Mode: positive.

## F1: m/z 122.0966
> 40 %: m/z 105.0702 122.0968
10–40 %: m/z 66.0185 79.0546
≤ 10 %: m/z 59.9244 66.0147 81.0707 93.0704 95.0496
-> The ion is C8H12N+. Class: Benzene and substituted derivatives. tR 2.5 min.
Annotated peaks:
- m/z 79.0546 C6H7+ (C2H5N lost)
- m/z 81.0707 C6H9+ (C2H3N lost)
- m/z 93.0704 C7H9+ (CH3N lost)
- m/z 105.0702 C8H9+ (NH3 lost)
- m/z 122.0968 C8H12N+ precursor

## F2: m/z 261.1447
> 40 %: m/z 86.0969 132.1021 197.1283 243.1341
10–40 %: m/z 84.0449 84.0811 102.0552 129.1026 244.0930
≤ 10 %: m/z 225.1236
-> Likely formula C11H20N2O5 ([M+H]+, ion C11H21N2O5+). Class: Carboxylic acids and derivatives. tR 3.5 min.
Ranked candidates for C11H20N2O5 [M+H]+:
- 0.34 Glu-Leu, CC(C)CC(NC(=O)C(N)CCC(=O)O)C(=O)O
- 0.05 glutamylisoleucine, CCC(C)C(NC(=O)C(N)CCC(=O)O)C(=O)O
- 0.61 not listed
Annotated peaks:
- m/z 84.0449 C4H6NO+ (C7H15NO4 lost)
- m/z 84.0811 C5H10N+ (C6H11NO5 lost)
- m/z 86.0969 C5H12N+ (C6H9NO5 lost)
- m/z 102.0552 C4H8NO2+ (C7H13NO3 lost)
- m/z 129.1026 C6H13N2O+ (C5H8O4 lost)
- m/z 132.1021 C6H14NO2+ (C5H7NO3 lost)
- m/z 197.1283 C10H17N2O2+ (CH2O2 + H2O lost)
- m/z 225.1236 C11H17N2O3+ (2 H2O lost)
- m/z 243.1341 C11H19N2O4+ (H2O lost)

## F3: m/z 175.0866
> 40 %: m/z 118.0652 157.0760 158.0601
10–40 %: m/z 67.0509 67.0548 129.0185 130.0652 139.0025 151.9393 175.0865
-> Likely formula C10H10N2O ([M+H]+, ion C10H11N2O+). tR 2.7 min.
Ranked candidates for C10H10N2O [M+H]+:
- 0.33 2-amino-1-(1H-indol-3-yl)ethanone, NCC(=O)c1c[nH]c2ccccc12
- 0.67 not listed
Annotated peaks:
- m/z 67.0548 C5H7+ (C5H4N2O lost)
- m/z 118.0652 C8H8N+ (C2H3NO lost)
- m/z 130.0652 C9H8N+ (CH3NO lost)
- m/z 157.0760 C10H9N2+ (H2O lost)
- m/z 158.0601 C10H8NO+ (NH3 lost)
- m/z 175.0865 C10H11N2O+ precursor

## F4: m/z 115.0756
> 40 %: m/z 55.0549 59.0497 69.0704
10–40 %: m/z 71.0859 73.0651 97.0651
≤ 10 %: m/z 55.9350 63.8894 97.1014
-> Likely formula C6H10O2 ([M+H]+, ion C6H11O2+). tR 3.6 min.
Annotated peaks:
- m/z 55.0549 C4H7+ (C2H4O2 lost)
- m/z 59.0497 C3H7O+ (C3H4O lost)
- m/z 69.0704 C5H9+ (CH2O2 lost)
- m/z 71.0859 C5H11+ (CO2 lost)
- m/z 73.0651 C4H9O+ (C2H2O lost)
- m/z 97.0651 C6H9O+ (H2O lost)

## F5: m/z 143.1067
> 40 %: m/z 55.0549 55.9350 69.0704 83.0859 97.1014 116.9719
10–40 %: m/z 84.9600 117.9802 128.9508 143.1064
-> Likely formula C8H14O2 ([M+H]+, ion C8H15O2+). tR 2.8 min.
Annotated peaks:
- m/z 55.0549 C4H7+ (C4H8O2 lost)
- m/z 69.0704 C5H9+ (C3H6O2 lost)
- m/z 83.0859 C6H11+ (C2H4O2 lost)
- m/z 97.1014 C7H13+ (CH2O2 lost)
- m/z 143.1064 C8H15O2+ precursor

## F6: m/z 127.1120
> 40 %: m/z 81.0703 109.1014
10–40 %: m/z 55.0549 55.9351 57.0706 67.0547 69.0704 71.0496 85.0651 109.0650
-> Likely formula C8H14O ([M+H]+, ion C8H15O+). tR 3.5 min.
Annotated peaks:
- m/z 55.0549 C4H7+ (C4H8O lost)
- m/z 57.0706 C4H9+ (C4H6O lost)
- m/z 67.0547 C5H7+ (C3H8O lost)
- m/z 69.0704 C5H9+ (C3H6O lost)
- m/z 71.0496 C4H7O+ (C4H8 lost)
- m/z 81.0703 C6H9+ (C2H6O lost)
- m/z 85.0651 C5H9O+ (C3H6 lost)
- m/z 109.1014 C8H13+ (H2O lost)

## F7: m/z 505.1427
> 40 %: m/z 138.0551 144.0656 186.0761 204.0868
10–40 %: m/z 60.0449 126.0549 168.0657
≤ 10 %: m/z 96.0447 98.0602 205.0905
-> Likely formula C16H29N2O14P ([M+H]+, ion C16H30N2O14P+). Class: Organooxygen compounds. tR 2.7 min.
Ranked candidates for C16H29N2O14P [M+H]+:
- 0.22 CC(=O)NC1C(OP(=O)(O)OC2OC(CO)C(O)C(O)C2NC(C)=O)OC(CO)C(O)C1O
- 0.78 not listed
Annotated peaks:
- m/z 60.0449 C2H6NO+
- m/z 96.0447 C5H6NO+
- m/z 98.0602 C5H8NO+
- m/z 126.0549 C6H8NO2+
- m/z 138.0551 C7H8NO2+
- m/z 144.0656 C6H10NO3+
- m/z 168.0657 C8H10NO3+
- m/z 186.0761 C8H12NO4+
- m/z 204.0868 C8H14NO5+

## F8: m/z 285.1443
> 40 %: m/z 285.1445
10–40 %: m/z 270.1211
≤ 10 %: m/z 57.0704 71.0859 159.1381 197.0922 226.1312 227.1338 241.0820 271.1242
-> [M+H]+ of Palythene (C13H20N2O5); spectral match. CC=CNC1=C(OC)C(=NCC(=O)O)CC(O)(CO)C1 Ambiguous: CCC=NC1=C(OC)C(=NCC(=O)O)CC(O)(CO)C1 fits too. Belongs to Organic acids and derivatives > Carboxylic acids and derivatives. tR 3.4 min.
Annotated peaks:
- m/z 197.0922 C9H13N2O3+ (C4H8O2 lost)
- m/z 226.1312 C11H18N2O3+•
- m/z 241.0820 C10H13N2O5+ (C3H8 lost)
- m/z 270.1211 C12H18N2O5+•
- m/z 285.1445 C13H21N2O5+ precursor

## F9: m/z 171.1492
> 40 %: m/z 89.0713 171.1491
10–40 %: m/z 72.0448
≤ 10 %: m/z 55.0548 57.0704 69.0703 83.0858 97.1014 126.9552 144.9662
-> Likely formula C9H18N2O ([M+H]+, ion C9H19N2O+). tR 3.1 min.
Ranked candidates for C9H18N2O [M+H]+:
- 0.49 3-Cyclohexyl-1,1-dimethylurea, CN(C)C(=O)NC1CCCCC1
- 0.51 not listed
Annotated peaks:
- m/z 55.0548 C4H7+ (C5H12N2O lost)
- m/z 57.0704 C4H9+ (C5H10N2O lost)
- m/z 69.0703 C5H9+ (C4H10N2O lost)
- m/z 72.0448 C3H6NO+ (C6H13N lost)
- m/z 83.0858 C6H11+ (C3H8N2O lost)
- m/z 89.0713 C3H9N2O+ (C6H10 lost)
- m/z 97.1014 C7H13+ (C2H6N2O lost)
- m/z 171.1491 C9H19N2O+ precursor

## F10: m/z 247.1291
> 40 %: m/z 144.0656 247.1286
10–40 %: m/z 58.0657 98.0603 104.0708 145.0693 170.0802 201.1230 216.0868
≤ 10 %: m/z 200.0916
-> Likely formula C10H18N2O5 ([M+H]+, ion C10H19N2O5+). tR 2.7 min.
Ranked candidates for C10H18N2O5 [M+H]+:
- 0.14 CCC(NC(=O)CCC(NC)C(=O)O)C(=O)O (in silico)
- 0.86 not listed
Annotated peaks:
- m/z 58.0657 C3H8N+ (C7H11NO5 lost)
- m/z 98.0603 C5H8NO+ (C5H11NO4 lost)
- m/z 104.0708 C4H10NO2+ (C6H9NO3 lost)
- m/z 144.0656 C6H10NO3+ (C4H9NO2 lost)
- m/z 200.0916 C9H14NO4+ (CH5NO lost)
- m/z 201.1230 C9H17N2O3+ (CH2O2 lost)
- m/z 216.0868 C9H14NO5+ (CH5N lost)
- m/z 247.1286 C10H19N2O5+ precursor

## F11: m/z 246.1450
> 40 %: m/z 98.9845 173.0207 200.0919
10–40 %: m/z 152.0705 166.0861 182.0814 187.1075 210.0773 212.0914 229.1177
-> Likely formula C10H19N3O4 ([M+H]+, ion C10H20N3O4+). Class: Carboxylic acids and derivatives. tR 2.5 min.
Annotated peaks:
- m/z 152.0705 C8H10NO2+ (C2H10N2O2 lost)
- m/z 166.0861 C9H12NO2+ (CH8N2O2 lost)
- m/z 182.0814 C9H12NO3+ (CH8N2O lost)
- m/z 187.1075 C8H15N2O3+ (C2H5NO lost)
- m/z 200.0919 C9H14NO4+ (CH6N2 lost)

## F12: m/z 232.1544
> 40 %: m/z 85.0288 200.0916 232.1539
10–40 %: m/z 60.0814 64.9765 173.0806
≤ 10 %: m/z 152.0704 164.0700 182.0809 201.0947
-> acylcarnitine; CAR 4:0; C11H21NO4; [M+H]+. tR 2.4 min.
Annotated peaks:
- m/z 60.0814 C3H10N+ (C8H12O4 lost)
- m/z 85.0288 C4H5O2+ (C7H17NO2 lost)
- m/z 152.0704 C8H10NO2+ (C3H12O2 lost)
- m/z 173.0806 C8H13O4+ (C3H9N lost)
- m/z 232.1539 C11H22NO4+ precursor

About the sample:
Organism: Pavona decussata
Mass spectrometer: ThermoTM Q-ExactiveTM mass spectrometer
Preparation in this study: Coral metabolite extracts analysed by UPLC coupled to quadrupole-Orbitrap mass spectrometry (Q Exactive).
Sample metadata: material: coral
Dataset: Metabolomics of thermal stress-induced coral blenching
